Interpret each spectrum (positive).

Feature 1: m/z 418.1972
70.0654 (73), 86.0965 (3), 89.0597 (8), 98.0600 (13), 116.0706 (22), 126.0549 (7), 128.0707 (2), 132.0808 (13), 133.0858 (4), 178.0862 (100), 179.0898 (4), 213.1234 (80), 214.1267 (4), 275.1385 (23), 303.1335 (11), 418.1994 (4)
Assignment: Ion C21H28N3O6+, likely [M+H]+ of C21H27N3O6; structure open. Elutes at 2.9 min.
Annotated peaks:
  418.1994 C21H28N3O6+ (precursor)
  303.1335 C16H19N2O4+
  275.1385 C15H19N2O3+
  213.1234 C10H17N2O3+
  178.0862 C10H12NO2+
  132.0808 C9H10N+
  126.0549 C6H8NO2+
  116.0706 C5H10NO2+
  98.0600 C5H8NO+
  70.0654 C4H8N+

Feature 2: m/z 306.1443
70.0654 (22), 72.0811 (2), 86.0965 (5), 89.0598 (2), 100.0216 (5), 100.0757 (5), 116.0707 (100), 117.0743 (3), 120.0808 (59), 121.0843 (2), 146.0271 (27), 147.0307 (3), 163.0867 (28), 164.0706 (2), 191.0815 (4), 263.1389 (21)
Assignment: Ion C15H20N3O4+, likely [M+H]+ of C15H19N3O4; structure open. Class: Carboxylic acids and derivatives. Elutes at 2.9 min.
Chance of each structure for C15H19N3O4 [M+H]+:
  24% NC(=O)NC(Cc1ccccc1)C(=O)N1CCCC1C(=O)O (in silico)
  76% something else
Annotated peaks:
  263.1389 C14H19N2O3+ (HNCO lost)
  191.0815 C10H11N2O2+
  163.0867 C9H11N2O+
  120.0808 C8H10N+
  116.0707 C5H10NO2+
  100.0757 C5H10NO+
  86.0965 C5H12N+
  70.0654 C4H8N+

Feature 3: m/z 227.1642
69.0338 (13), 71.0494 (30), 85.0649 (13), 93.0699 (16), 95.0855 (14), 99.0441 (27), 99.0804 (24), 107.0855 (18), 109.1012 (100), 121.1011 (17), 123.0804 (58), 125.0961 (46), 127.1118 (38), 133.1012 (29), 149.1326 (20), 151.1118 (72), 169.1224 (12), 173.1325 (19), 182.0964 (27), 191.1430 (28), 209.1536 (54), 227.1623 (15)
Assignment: Ion C13H23O3+, likely [M+H]+ of C13H22O3; structure open. Elutes at 3.0 min.
Chance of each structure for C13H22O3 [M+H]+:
  19% 6,6-dimethyl-2,5,10-undecanetrione, CC(=O)CCCC(C)(C)C(=O)CCC(C)=O
  81% something else
Annotated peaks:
  227.1623 C13H23O3+ (precursor)
  209.1536 C13H21O2+ (H2O lost)
  191.1430 C13H19O+ (2 H2O lost)
  173.1325 C13H17+ (3 H2O lost)
  169.1224 C10H17O2+ (C3H6O lost)
  151.1118 C10H15O+ (C3H8O2 lost)
  149.1326 C11H17+ (C2H6O3 lost)
  127.1118 C8H15O+
  125.0961 C8H13O+
  123.0804 C8H11O+
  121.1011 C9H13+
  109.1012 C8H13+
  107.0855 C8H11+
  99.0804 C6H11O+
  99.0441 C5H7O2+
  95.0855 C7H11+
  93.0699 C7H9+
  85.0649 C5H9O+
  71.0494 C4H7O+
  69.0338 C4H5O+

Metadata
Species: Homo sapiens
Acquired on: Q Exactive
Study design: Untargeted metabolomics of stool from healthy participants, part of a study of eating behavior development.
Sample: extract: ethanol-water (9:1); clinical group: healthy; material: stool; method: C18 RP-UHPLC, Q Exactive, positive mode
Project: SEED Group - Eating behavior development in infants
Keywords: Metabolomics
